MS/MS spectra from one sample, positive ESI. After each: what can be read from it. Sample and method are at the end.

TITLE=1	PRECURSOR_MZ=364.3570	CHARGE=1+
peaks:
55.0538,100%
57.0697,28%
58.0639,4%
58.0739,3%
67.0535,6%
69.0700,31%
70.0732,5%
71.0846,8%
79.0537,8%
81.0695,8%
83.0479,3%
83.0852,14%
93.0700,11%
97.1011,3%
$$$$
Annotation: Composition C24H46NO+; not identified further. Retention time: 18.0 min.
Annotated peaks: 93.0700 = C7H9+; 83.0852 = C6H11+; 81.0695 = C6H9+; 79.0537 = C6H7+; 71.0846 = C5H11+; 69.0700 = C5H9+; 67.0535 = C5H7+; 57.0697 = C4H9+; 55.0538 = C4H7+

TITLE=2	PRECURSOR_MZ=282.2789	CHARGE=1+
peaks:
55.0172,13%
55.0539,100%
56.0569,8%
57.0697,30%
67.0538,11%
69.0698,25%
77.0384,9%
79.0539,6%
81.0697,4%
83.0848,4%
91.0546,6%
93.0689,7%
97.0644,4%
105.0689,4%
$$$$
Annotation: Composition C18H36NO+; not identified further. Class: Fatty Acyls. Retention time: 14.9 min.
Annotated peaks: 97.0644 = C6H9O+; 93.0689 = C7H9+; 91.0546 = C7H7+; 81.0697 = C6H9+; 79.0539 = C6H7+; 77.0384 = C6H5+; 69.0698 = C5H9+; 67.0538 = C5H7+; 57.0697 = C4H9+; 55.0539 = C4H7+; 55.0172 = C3H3O+

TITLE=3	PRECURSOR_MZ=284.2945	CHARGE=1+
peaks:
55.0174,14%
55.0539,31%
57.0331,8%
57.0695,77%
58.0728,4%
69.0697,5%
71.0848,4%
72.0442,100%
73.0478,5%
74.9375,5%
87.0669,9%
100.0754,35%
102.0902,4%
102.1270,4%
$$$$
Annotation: Ion C18H38NO+, likely [M+H]+ of C18H37NO; structure open. Class: Fatty Acyls. Retention time: 16.4 min.
Annotated peaks: 100.0754 = C5H10NO+; 72.0442 = C3H6NO+; 69.0697 = C5H9+; 57.0695 = C4H9+; 57.0331 = C3H5O+; 55.0539 = C4H7+; 55.0174 = C3H3O+

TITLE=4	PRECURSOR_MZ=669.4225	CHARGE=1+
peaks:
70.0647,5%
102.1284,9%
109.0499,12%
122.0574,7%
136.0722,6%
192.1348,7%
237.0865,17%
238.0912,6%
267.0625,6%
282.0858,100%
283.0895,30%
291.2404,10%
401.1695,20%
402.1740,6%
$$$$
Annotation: No annotation. Retention time: 16.6 min.

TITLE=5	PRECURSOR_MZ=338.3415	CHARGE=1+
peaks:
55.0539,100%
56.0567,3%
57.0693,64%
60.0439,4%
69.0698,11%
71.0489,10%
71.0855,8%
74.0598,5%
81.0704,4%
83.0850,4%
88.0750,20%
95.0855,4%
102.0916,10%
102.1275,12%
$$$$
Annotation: Ion C22H44NO+, likely [M+H]+ of C22H43NO; structure open. Retention time: 17.6 min.
Ranked candidates for C22H43NO [M+H]+: N-cyclohexylhexadecanamide, CCCCCCCCCCCCCCCC(=O)NC1CCCCC1 50%; other 50%
Annotated peaks: 102.1275 = C6H16N+; 102.0916 = C5H12NO+; 88.0750 = C4H10NO+; 83.0850 = C6H11+; 74.0598 = C3H8NO+; 71.0855 = C5H11+; 71.0489 = C4H7O+; 69.0698 = C5H9+; 60.0439 = C2H6NO+; 57.0693 = C4H9+; 55.0539 = C4H7+

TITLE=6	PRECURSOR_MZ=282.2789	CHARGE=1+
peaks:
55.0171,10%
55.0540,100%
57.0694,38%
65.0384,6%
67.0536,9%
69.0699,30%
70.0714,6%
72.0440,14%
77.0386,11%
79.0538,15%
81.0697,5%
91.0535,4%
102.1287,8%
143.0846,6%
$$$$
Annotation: Ion C18H36NO+, likely [M+H]+ of C18H35NO; structure open. Class: Fatty Acyls. Retention time: 15.0 min.
Annotated peaks: 91.0535 = C7H7+; 81.0697 = C6H9+; 79.0538 = C6H7+; 77.0386 = C6H5+; 72.0440 = C3H6NO+; 69.0699 = C5H9+; 67.0536 = C5H7+; 65.0384 = C5H5+; 57.0694 = C4H9+; 55.0540 = C4H7+; 55.0171 = C3H3O+

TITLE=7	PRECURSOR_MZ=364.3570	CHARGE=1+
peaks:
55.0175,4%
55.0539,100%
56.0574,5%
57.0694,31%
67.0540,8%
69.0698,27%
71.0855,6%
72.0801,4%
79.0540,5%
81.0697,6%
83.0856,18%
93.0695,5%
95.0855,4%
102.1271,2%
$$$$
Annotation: Composition C24H46NO+; not identified further. Retention time: 17.7 min.
Annotated peaks: 95.0855 = C7H11+; 93.0695 = C7H9+; 83.0856 = C6H11+; 81.0697 = C6H9+; 79.0540 = C6H7+; 71.0855 = C5H11+; 69.0698 = C5H9+; 67.0540 = C5H7+; 57.0694 = C4H9+; 55.0539 = C4H7+

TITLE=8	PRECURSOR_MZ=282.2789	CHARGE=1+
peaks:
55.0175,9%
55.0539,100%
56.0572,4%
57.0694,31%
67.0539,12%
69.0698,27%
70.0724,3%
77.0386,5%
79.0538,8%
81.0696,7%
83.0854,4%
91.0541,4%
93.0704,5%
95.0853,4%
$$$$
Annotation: Composition C18H36NO+; not identified further. Class: Fatty Acyls. Retention time: 14.7 min.
Annotated peaks: 93.0704 = C7H9+; 91.0541 = C7H7+; 83.0854 = C6H11+; 81.0696 = C6H9+; 79.0538 = C6H7+; 77.0386 = C6H5+; 69.0698 = C5H9+; 67.0539 = C5H7+; 57.0694 = C4H9+; 55.0539 = C4H7+; 55.0175 = C3H3O+

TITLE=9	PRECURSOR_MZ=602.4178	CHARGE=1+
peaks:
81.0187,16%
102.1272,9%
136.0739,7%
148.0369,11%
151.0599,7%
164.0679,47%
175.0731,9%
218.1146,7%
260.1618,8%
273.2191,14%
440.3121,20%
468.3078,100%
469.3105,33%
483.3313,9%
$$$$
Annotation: Unknown. Retention time: 17.2 min.

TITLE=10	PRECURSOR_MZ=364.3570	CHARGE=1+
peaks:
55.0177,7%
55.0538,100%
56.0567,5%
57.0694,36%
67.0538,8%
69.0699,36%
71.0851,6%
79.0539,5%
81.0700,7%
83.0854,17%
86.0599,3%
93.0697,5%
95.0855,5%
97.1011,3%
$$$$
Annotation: Composition C24H46NO+; not identified further. Retention time: 17.9 min.
Annotated peaks: 95.0855 = C7H11+; 93.0697 = C7H9+; 83.0854 = C6H11+; 81.0700 = C6H9+; 79.0539 = C6H7+; 71.0851 = C5H11+; 69.0699 = C5H9+; 67.0538 = C5H7+; 57.0694 = C4H9+; 55.0538 = C4H7+; 55.0177 = C3H3O+

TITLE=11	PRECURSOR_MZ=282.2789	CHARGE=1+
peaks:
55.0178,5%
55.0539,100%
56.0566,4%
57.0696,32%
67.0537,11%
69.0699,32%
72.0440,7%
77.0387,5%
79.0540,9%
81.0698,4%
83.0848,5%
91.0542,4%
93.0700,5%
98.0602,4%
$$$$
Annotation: Composition C18H36NO+; not identified further. Class: Fatty Acyls. Retention time: 14.6 min.
Annotated peaks: 98.0602 = C5H8NO+; 93.0700 = C7H9+; 91.0542 = C7H7+; 83.0848 = C6H11+; 81.0698 = C6H9+; 79.0540 = C6H7+; 77.0387 = C6H5+; 72.0440 = C3H6NO+; 69.0699 = C5H9+; 67.0537 = C5H7+; 57.0696 = C4H9+; 55.0539 = C4H7+; 55.0178 = C3H3O+

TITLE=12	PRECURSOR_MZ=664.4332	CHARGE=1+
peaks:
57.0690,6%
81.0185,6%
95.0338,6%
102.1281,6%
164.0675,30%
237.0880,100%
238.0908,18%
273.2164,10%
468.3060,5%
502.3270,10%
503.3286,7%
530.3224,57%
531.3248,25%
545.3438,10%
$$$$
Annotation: No annotation. Retention time: 17.4 min.

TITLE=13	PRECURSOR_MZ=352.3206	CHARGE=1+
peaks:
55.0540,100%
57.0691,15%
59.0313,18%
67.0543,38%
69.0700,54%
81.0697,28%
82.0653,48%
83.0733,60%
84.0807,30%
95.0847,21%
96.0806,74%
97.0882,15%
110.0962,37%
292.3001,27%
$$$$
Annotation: Ion C22H42NO2+, likely [M+H]+ of C22H41NO2; structure open. Retention time: 14.6 min.
Annotated peaks: 292.3001 = C20H38N+; 110.0962 = C7H12N+; 96.0806 = C6H10N+; 95.0847 = C7H11+; 84.0807 = C5H10N+; 82.0653 = C5H8N+; 81.0697 = C6H9+; 69.0700 = C5H9+; 67.0543 = C5H7+; 57.0691 = C4H9+; 55.0540 = C4H7+

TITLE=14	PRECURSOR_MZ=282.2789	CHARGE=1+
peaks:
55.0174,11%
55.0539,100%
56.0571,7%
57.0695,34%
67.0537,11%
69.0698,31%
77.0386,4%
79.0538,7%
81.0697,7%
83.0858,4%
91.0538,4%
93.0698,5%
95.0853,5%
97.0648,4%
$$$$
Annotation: Composition C18H36NO+; not identified further. Class: Fatty Acyls. Retention time: 14.7 min.
Annotated peaks: 95.0853 = C7H11+; 93.0698 = C7H9+; 91.0538 = C7H7+; 81.0697 = C6H9+; 79.0538 = C6H7+; 69.0698 = C5H9+; 67.0537 = C5H7+; 57.0695 = C4H9+; 55.0539 = C4H7+; 55.0174 = C3H3O+

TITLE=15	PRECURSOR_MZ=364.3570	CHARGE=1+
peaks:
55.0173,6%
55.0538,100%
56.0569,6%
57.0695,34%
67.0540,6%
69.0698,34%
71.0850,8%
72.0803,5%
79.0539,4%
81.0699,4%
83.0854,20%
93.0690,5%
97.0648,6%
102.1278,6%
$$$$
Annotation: Composition C24H46NO+; not identified further. Retention time: 17.8 min.
Annotated peaks: 102.1278 = C6H16N+; 97.0648 = C6H9O+; 93.0690 = C7H9+; 83.0854 = C6H11+; 81.0699 = C6H9+; 79.0539 = C6H7+; 72.0803 = C4H10N+; 71.0850 = C5H11+; 69.0698 = C5H9+; 67.0540 = C5H7+; 57.0695 = C4H9+; 55.0538 = C4H7+; 55.0173 = C3H3O+

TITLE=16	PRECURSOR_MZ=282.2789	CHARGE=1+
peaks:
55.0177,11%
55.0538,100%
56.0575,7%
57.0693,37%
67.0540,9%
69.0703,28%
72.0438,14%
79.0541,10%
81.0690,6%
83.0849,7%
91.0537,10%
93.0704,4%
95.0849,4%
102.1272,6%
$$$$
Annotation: Ion C18H36NO+, likely [M+H]+ of C18H35NO; structure open. Class: Fatty Acyls. Retention time: 15.0 min.
Annotated peaks: 102.1272 = C6H16N+; 95.0849 = C7H11+; 93.0704 = C7H9+; 91.0537 = C7H7+; 83.0849 = C6H11+; 81.0690 = C6H9+; 79.0541 = C6H7+; 72.0438 = C3H6NO+; 69.0703 = C5H9+; 67.0540 = C5H7+; 57.0693 = C4H9+; 55.0538 = C4H7+; 55.0177 = C3H3O+

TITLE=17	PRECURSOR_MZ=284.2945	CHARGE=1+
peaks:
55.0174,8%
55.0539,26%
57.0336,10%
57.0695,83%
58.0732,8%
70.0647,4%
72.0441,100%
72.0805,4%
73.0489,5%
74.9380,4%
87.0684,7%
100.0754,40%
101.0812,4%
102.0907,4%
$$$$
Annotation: Ion C18H38NO+, likely [M+H]+ of C18H37NO; structure open. Class: Fatty Acyls. Retention time: 16.4 min.
Annotated peaks: 100.0754 = C5H10NO+; 72.0805 = C4H10N+; 72.0441 = C3H6NO+; 70.0647 = C4H8N+; 57.0695 = C4H9+; 57.0336 = C3H5O+; 55.0539 = C4H7+; 55.0174 = C3H3O+

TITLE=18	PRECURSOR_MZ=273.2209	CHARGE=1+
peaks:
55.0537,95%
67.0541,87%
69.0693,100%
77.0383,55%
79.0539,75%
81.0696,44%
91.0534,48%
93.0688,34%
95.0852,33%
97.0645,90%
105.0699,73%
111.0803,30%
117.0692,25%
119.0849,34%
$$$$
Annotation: Ion C19H29O+, likely [M+H]+ of C19H28O; structure open. Retention time: 15.3 min.
Annotated peaks: 119.0849 = C9H11+; 117.0692 = C9H9+; 111.0803 = C7H11O+; 105.0699 = C8H9+; 97.0645 = C6H9O+; 95.0852 = C7H11+; 93.0688 = C7H9+; 91.0534 = C7H7+; 81.0696 = C6H9+; 79.0539 = C6H7+; 77.0383 = C6H5+; 69.0693 = C5H9+; 67.0541 = C5H7+; 55.0537 = C4H7+

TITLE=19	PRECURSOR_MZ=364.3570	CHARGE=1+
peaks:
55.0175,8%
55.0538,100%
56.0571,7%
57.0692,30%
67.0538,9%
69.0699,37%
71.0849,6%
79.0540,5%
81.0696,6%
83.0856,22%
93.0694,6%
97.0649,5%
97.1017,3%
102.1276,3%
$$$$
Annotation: Composition C24H46NO+; not identified further. Retention time: 17.8 min.
Annotated peaks: 97.0649 = C6H9O+; 93.0694 = C7H9+; 83.0856 = C6H11+; 81.0696 = C6H9+; 79.0540 = C6H7+; 71.0849 = C5H11+; 69.0699 = C5H9+; 67.0538 = C5H7+; 57.0692 = C4H9+; 55.0538 = C4H7+; 55.0175 = C3H3O+

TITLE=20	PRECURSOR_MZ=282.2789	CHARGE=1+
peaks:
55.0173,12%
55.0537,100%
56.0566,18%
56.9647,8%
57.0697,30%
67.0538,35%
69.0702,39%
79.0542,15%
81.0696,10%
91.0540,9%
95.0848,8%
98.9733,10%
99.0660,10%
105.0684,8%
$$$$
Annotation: Composition C18H36NO+; not identified further. Class: Fatty Acyls. Retention time: 14.8 min.
Annotated peaks: 95.0848 = C7H11+; 91.0540 = C7H7+; 81.0696 = C6H9+; 79.0542 = C6H7+; 69.0702 = C5H9+; 67.0538 = C5H7+; 57.0697 = C4H9+; 55.0537 = C4H7+; 55.0173 = C3H3O+

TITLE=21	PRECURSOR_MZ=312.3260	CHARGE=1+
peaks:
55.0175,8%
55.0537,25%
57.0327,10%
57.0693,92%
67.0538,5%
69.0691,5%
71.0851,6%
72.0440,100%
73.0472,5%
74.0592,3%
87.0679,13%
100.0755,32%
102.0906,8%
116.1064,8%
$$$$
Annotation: Ion C20H42NO+, likely [M+H]+ of C20H41NO; structure open. Class: Fatty Acyls. Retention time: 18.0 min.
Ranked candidates for C20H41NO [M+H]+: N,N-dimethyloctadecanamide, CCCCCCCCCCCCCCCCCC(=O)N(C)C 43%; other 57%
Annotated peaks: 116.1064 = C6H14NO+; 102.0906 = C5H12NO+; 100.0755 = C5H10NO+; 72.0440 = C3H6NO+; 71.0851 = C5H11+; 69.0691 = C5H9+; 67.0538 = C5H7+; 57.0693 = C4H9+; 57.0327 = C3H5O+; 55.0537 = C4H7+; 55.0175 = C3H3O+

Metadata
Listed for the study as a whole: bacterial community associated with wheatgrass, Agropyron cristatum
Mass spectrometer: Agilent iFunnel 6550 Q-ToF LC/MS System
Study design: Time-course study of the metabolic stability of control and wheatgrass-associated mixed microbial cultures.
Run details: material: mixed microbial culture
Dataset: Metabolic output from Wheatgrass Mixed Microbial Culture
